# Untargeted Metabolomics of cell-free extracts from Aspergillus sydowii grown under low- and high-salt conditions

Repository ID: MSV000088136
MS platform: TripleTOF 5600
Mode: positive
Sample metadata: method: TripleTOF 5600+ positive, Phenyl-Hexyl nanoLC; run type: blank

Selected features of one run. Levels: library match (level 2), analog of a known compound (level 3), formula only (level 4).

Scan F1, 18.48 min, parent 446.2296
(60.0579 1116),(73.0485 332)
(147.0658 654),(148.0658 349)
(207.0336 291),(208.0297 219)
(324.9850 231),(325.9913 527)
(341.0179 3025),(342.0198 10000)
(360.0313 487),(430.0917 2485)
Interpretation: No annotation.

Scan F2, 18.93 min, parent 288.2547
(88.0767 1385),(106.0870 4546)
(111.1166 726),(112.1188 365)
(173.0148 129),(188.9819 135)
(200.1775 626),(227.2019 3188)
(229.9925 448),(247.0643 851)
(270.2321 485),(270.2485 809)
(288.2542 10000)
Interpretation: Lauryl diethanolamide, CCCCCCCCCCCC(=O)N(CCO)CCO or a close isomer (C16H33NO3, [M+H]+). Estimated probability 0.95.
Ranked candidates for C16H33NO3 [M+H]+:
- Lauryl diethanolamide, CCCCCCCCCCCC(=O)N(CCO)CCO (15%)
- other (85%)
Peaks:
- m/z 88.0767 C4H10NO+
- m/z 106.0870 C4H12NO2+
- m/z 111.1166 C8H15+
- m/z 227.2019 C14H27O2+ (C2H7NO lost)
- m/z 288.2542 C16H34NO3+ (precursor)

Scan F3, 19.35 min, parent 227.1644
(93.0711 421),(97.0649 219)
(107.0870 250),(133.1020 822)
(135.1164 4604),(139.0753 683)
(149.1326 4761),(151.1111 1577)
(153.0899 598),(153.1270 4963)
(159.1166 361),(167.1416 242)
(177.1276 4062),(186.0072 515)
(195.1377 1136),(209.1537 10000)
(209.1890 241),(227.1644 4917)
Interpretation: The ion is C13H23O3+. Estimated probability 1.00.
Peaks:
- m/z 93.0711 C7H9+
- m/z 133.1020 C10H13+ (C3H10O3 lost)
- m/z 135.1164 C10H15+ (C3H8O3 lost)
- m/z 139.0753 C8H11O2+ (C5H12O lost)
- m/z 149.1326 C11H17+ (C2H6O3 lost)
- m/z 153.1270 C10H17O+ (C3H6O2 lost)
- m/z 177.1276 C12H17O+ (CH6O2 lost)
- m/z 195.1377 C12H19O2+ (CH4O lost)
- m/z 209.1537 C13H21O2+ (H2O lost)
- m/z 227.1644 C13H23O3+ (precursor)

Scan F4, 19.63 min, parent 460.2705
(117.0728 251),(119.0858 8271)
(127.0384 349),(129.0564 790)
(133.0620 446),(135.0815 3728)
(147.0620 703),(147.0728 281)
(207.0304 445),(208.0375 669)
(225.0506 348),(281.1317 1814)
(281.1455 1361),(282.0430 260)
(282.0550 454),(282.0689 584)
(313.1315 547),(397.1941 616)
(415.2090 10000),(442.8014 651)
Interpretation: No annotation.

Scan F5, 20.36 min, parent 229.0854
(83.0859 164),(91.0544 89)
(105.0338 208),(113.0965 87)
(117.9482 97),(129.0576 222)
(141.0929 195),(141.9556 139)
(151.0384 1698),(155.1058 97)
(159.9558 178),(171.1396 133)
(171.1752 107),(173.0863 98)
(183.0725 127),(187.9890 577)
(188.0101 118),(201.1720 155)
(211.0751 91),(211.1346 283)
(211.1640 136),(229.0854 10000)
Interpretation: Ion C14H13O3+, likely [M+H]+ of C14H12O3; structure open. Class: Benzene and substituted derivatives. Estimated probability 0.92.
Ranked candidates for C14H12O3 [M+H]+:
- oxybenzone, COc1ccc(C(=O)c2ccccc2)c(O)c1 (44%)
- (2,4-dihydroxy-5-methylphenyl)-phenylmethanone, Cc1cc(C(=O)c2ccccc2)c(O)cc1O (4%)
- (2,3-dihydroxy-4-methylphenyl)-phenylmethanone, Cc1ccc(C(=O)c2ccccc2)c(O)c1O (3%)
- other (49%)
Peaks:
- m/z 91.0544 C7H7+
- m/z 105.0338 C7H5O+
- m/z 151.0384 C8H7O3+ (C6H6 lost)
- m/z 211.0751 C14H11O2+ (H2O lost)
- m/z 229.0854 C14H13O3+ (precursor)

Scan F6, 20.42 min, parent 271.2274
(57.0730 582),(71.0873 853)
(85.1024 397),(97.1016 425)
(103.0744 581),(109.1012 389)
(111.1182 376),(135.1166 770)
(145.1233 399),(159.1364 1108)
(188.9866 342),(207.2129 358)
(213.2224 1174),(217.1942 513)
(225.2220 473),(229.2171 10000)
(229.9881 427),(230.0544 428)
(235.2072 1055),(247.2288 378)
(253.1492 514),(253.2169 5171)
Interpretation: The ion is C16H31O3+. Estimated probability 0.99.
Peaks:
- m/z 71.0873 C5H11+
- m/z 97.1016 C7H13+
- m/z 135.1166 C10H15+
- m/z 213.2224 C14H29O+ (C2H2O2 lost)
- m/z 225.2220 C15H29O+ (CH2O2 lost)
- m/z 229.2171 C14H29O2+ (C2H2O lost)
- m/z 235.2072 C16H27O+ (2 H2O lost)
- m/z 253.2169 C16H29O2+ (H2O lost)

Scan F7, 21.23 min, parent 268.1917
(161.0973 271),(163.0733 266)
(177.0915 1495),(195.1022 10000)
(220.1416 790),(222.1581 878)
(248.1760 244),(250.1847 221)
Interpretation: The ion is C15H26NO3+. Estimated probability 0.93.
Ranked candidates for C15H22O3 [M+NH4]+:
- 3,5-Di-Tert-Butyl-4-Hydroxybenzoic Acid, CC(C)(C)c1cc(C(=O)O)cc(C(C)(C)C)c1O (18%)
- other (82%)
Peaks:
- m/z 195.1022 C11H15O3+ (C4H11N lost)

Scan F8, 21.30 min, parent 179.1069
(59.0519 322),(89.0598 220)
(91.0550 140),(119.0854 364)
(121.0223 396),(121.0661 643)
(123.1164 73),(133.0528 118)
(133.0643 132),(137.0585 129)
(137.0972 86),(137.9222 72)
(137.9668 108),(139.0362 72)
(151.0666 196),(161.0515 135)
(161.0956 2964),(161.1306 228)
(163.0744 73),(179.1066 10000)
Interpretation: Ion C11H15O2+, likely [M+H]+ of C11H14O2; structure open. Estimated probability 0.91.
Ranked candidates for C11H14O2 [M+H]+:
- 1-[4-(2-hydroxypropan-2-yl)phenyl]ethanone, CC(=O)c1ccc(C(C)(C)O)cc1 (16%)
- 1-[3-(2-hydroxypropan-2-yl)phenyl]ethanone, CC(=O)c1cccc(C(C)(C)O)c1 (8%)
- other (76%)
Peaks:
- m/z 91.0550 C7H7+ (C4H8O2 lost)
- m/z 119.0854 C9H11+ (C2H4O2 lost)
- m/z 121.0661 C8H9O+ (C3H6O lost)
- m/z 133.0643 C9H9O+ (C2H6O lost)
- m/z 161.0956 C11H13O+ (H2O lost)
- m/z 179.1066 C11H15O2+ (precursor)

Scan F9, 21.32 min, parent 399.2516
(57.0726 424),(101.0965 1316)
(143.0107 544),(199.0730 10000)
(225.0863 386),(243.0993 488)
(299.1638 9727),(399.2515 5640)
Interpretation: C18H39O7P, seen as [M+H]+. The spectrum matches Tri(butoxyethyl)phosphate, CCCCOCCOP(=O)(OCCOCCCC)OCCOCCCC (MSI level 2). Could also be CCCCOC(C)OP(=O)(OC(C)OCCCC)OC(C)OCCCC.
Peaks:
- m/z 101.0965 C6H13O+
- m/z 143.0107 C2H8O5P+
- m/z 199.0730 C6H16O5P+
- m/z 243.0993 C8H20O6P+
- m/z 299.1638 C12H28O6P+
- m/z 399.2515 C18H40O7P+ (precursor)

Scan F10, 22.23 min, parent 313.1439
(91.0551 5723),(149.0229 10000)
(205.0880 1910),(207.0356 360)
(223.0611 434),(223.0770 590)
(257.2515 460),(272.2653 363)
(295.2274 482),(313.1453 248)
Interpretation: The ion is C19H21O4+. Estimated probability 1.00.
Peaks:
- m/z 91.0551 C7H7+
- m/z 149.0229 C8H5O3+
- m/z 205.0880 C12H13O3+
- m/z 223.0770 C15H11O2+ (C4H10O2 lost)
- m/z 313.1453 C19H21O4+ (precursor)

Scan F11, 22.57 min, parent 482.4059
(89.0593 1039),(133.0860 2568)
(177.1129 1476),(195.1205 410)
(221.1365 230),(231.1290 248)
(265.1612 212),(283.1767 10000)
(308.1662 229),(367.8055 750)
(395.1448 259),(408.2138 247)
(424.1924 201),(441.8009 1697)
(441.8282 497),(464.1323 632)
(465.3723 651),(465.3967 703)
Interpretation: Ion C25H56NO7+, likely [M+NH4]+ of C25H52O7; structure open. Estimated probability 0.92.
Ranked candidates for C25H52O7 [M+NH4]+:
- CCCCCCCCCCCCCOCCOCCOCCOCCOCCOCCO (25%)
- CCCCCCCCCCCC(C)OCCOCCOCCOCCOCCOCCO (in silico) (9%)
- other (66%)
Peaks:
- m/z 283.1767 C12H27O7+

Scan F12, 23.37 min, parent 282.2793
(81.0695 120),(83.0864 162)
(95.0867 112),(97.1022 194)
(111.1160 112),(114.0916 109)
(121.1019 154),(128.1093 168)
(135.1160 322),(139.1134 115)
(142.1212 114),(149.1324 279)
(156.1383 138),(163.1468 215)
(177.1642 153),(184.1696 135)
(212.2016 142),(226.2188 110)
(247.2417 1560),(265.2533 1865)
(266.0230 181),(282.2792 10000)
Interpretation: The ion is C18H36NO+. Class: Fatty Acyls. Estimated probability 0.99.
Peaks:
- m/z 81.0695 C6H9+
- m/z 83.0864 C6H11+
- m/z 95.0867 C7H11+
- m/z 97.1022 C7H13+
- m/z 114.0916 C6H12NO+
- m/z 121.1019 C9H13+
- m/z 139.1134 C9H15O+
- m/z 149.1324 C11H17+
- m/z 156.1383 C9H18NO+
- m/z 184.1696 C11H22NO+ (C7H14 lost)
- m/z 212.2016 C13H26NO+ (C5H10 lost)
- m/z 226.2188 C14H28NO+ (C4H8 lost)
- m/z 247.2417 C18H31+ (H2O + NH3 lost)
- m/z 265.2533 C18H33O+ (NH3 lost)
- m/z 282.2792 C18H36NO+ (precursor)
